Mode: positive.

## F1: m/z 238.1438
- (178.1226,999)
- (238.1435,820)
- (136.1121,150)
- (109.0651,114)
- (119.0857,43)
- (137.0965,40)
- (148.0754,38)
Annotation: Ion C13H20NO3+, likely [M+H]+ of C13H19NO3; structure open. Likely class: Azoles. Retention time: 284 s.
Peak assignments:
109.0651 C7H9O+ loss of C6H11NO2
119.0857 C9H11+ loss of C4H9NO3
136.1121 C9H14N+ loss of C4H6O3
137.0965 C9H13O+ loss of C4H7NO2
178.1226 C11H16NO+ loss of C2H4O2
238.1435 C13H20NO3+ (precursor)

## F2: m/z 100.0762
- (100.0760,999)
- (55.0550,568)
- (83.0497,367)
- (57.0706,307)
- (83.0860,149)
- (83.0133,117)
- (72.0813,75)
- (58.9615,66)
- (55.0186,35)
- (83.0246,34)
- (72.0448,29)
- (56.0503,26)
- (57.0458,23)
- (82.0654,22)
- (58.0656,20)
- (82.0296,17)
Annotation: The ion is C5H10NO+. Retention time: 291 s.
Peak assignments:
55.0186 C3H3O+ loss of C2H7N
55.0550 C4H7+ loss of CH3NO
56.0503 C3H6N+ loss of C2H4O
57.0706 C4H9+ loss of HNCO
72.0448 C3H6NO+ loss of C2H4
72.0813 C4H10N+ loss of CO
83.0497 C5H7O+ loss of NH3
100.0760 C5H10NO+ (precursor)

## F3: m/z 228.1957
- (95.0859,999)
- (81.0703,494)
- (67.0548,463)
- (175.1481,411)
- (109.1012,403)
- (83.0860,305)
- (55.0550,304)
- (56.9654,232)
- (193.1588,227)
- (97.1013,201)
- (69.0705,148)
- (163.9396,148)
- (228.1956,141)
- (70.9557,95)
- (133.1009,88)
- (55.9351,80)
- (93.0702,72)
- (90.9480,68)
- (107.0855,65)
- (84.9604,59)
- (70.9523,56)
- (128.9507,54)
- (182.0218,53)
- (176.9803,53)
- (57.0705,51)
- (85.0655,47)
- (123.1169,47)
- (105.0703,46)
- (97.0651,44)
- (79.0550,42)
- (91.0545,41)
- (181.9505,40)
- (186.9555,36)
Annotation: The ion is C13H26NO2+. Retention time: 299 s.
Peak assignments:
55.0550 C4H7+ loss of C9H19NO2
57.0705 C4H9+ loss of C9H17NO2
67.0548 C5H7+ loss of C8H19NO2
69.0705 C5H9+ loss of C8H17NO2
79.0550 C6H7+ loss of C7H19NO2
81.0703 C6H9+ loss of C7H17NO2
83.0860 C6H11+ loss of C7H15NO2
85.0655 C5H9O+ loss of C8H17NO
91.0545 C7H7+ loss of C6H19NO2
93.0702 C7H9+ loss of C6H17NO2
95.0859 C7H11+ loss of C6H15NO2
97.0651 C6H9O+ loss of C7H17NO
97.1013 C7H13+ loss of C6H13NO2
105.0703 C8H9+ loss of C5H17NO2
107.0855 C8H11+ loss of C5H15NO2
109.1012 C8H13+ loss of C5H13NO2
123.1169 C9H15+ loss of C4H11NO2
133.1009 C10H13+ loss of C3H13NO2
175.1481 C13H19+ loss of 2 H2O + NH3
193.1588 C13H21O+ loss of H2O + NH3
228.1956 C13H26NO2+ (precursor)

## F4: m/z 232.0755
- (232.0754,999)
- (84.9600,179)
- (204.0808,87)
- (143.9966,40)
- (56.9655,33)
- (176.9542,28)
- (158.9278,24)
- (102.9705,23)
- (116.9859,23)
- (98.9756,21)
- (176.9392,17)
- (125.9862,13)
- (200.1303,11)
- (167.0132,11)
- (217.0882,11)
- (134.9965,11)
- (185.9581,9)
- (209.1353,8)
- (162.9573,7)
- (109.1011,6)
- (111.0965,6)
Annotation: Unknown. Retention time: 309 s.

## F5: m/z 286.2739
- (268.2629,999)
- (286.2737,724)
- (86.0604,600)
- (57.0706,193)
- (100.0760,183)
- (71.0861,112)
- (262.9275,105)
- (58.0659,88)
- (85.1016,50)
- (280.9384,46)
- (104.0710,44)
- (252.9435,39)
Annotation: Ion C17H36NO2+, likely [M+H]+ of C17H35NO2; structure open. Retention time: 329 s.
Peak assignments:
57.0706 C4H9+
58.0659 C3H8N+
71.0861 C5H11+
85.1016 C6H13+
86.0604 C4H8NO+
100.0760 C5H10NO+ loss of C12H26O
104.0710 C4H10NO2+ loss of C13H26
268.2629 C17H34NO+ loss of H2O
286.2737 C17H36NO2+ (precursor)

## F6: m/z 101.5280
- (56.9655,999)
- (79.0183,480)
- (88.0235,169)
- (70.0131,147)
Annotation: Not annotated. Retention time: 331 s.

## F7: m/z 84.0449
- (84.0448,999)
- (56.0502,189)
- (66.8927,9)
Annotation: The ion is C4H6NO+. Retention time: 347 s.
Peak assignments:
56.0502 C3H6N+ loss of CO
84.0448 C4H6NO+ (precursor)

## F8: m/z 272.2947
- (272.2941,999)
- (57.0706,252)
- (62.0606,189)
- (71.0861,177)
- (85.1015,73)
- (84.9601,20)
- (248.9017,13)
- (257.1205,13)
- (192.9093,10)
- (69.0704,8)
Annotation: The ion is C17H38NO+. Retention time: 355 s.
Peak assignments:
57.0706 C4H9+
62.0606 C2H8NO+
71.0861 C5H11+
85.1015 C6H13+ loss of C11H25NO
272.2941 C17H38NO+ (precursor)

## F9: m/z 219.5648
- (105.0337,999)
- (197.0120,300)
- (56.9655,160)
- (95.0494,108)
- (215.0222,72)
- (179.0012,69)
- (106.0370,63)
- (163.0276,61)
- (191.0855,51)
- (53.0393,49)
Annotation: No annotation. Retention time: 357 s.

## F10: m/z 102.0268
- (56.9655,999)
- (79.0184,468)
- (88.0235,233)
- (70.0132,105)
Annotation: Not annotated. Retention time: 358 s.

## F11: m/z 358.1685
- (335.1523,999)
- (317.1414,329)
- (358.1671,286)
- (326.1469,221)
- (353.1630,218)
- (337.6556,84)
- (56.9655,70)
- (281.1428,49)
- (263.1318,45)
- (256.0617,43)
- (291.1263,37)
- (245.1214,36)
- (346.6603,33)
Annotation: Not annotated. Retention time: 361 s.

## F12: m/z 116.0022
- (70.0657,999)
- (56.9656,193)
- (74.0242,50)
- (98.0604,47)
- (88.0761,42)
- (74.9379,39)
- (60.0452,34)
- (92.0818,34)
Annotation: Unknown. Retention time: 373 s.

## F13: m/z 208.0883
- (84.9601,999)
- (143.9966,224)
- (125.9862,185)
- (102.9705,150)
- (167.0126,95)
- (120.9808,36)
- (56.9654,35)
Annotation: Unknown. Retention time: 402 s.

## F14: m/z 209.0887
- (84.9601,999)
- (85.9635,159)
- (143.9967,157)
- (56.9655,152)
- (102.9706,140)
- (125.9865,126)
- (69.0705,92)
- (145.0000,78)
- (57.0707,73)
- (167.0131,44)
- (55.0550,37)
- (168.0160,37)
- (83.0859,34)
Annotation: Unassigned. Retention time: 411 s.

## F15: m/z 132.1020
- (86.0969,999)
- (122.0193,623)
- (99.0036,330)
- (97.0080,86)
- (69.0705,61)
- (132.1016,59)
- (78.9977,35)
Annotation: Ion C6H14NO2+, likely [M+H]+ of C6H13NO2; structure open. Likely class: Carboxylic acids and derivatives. Retention time: 417 s.
Chance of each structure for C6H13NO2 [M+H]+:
Leucine, CC(C)CC(N)C(=O)O 0.30
Isoleucine, CCC(C)C(N)C(=O)O 0.13
Norleucine, CCCCC(N)C(=O)O 0.03
something else 0.54
Peak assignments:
69.0705 C5H9+ loss of CH5NO2
86.0969 C5H12N+ loss of CH2O2
132.1016 C6H14NO2+ (precursor)

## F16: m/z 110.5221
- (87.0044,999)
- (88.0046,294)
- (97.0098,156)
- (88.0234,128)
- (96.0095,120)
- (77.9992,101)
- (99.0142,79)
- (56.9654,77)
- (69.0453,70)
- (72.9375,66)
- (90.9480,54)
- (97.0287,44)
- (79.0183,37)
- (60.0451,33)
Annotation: Unassigned. Retention time: 425 s.

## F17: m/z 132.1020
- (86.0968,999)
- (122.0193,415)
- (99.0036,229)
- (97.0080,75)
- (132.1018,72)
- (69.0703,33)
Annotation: Ion C6H14NO2+, likely [M+H]+ of C6H13NO2; structure open. Likely class: Carboxylic acids and derivatives. Retention time: 429 s.
Chance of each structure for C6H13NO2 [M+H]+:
Leucine, CC(C)CC(N)C(=O)O 0.30
Isoleucine, CCC(C)C(N)C(=O)O 0.13
Norleucine, CCCCC(N)C(=O)O 0.03
something else 0.54
Peak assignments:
86.0968 C5H12N+ loss of CH2O2
132.1018 C6H14NO2+ (precursor)

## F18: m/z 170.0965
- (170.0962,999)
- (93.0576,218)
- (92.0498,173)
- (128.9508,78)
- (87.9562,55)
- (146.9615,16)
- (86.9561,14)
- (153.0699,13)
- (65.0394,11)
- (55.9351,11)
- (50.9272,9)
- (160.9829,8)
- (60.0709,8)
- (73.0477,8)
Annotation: The ion is C12H12N+. Likely class: Benzene and substituted derivatives. Retention time: 435 s.
Peak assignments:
65.0394 C5H5+ loss of C7H7N
92.0498 C6H6N+ loss of C6H6
93.0576 C6H7N+•
153.0699 C12H9+ loss of NH3
170.0962 C12H12N+ (precursor)

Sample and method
Acquired on: Q Exactive Plus
Sample: state: FL; material: backyard soil; extract: methanol/dichloromethane/ethyl acetate/acetonitrile 1:1:1:1; setting: city: Saint Petersburg; method: C18 reverse phase, positive mode, Q Exactive Plus
Project: Universtiy of Oklahoma USA soils 2019
MassIVE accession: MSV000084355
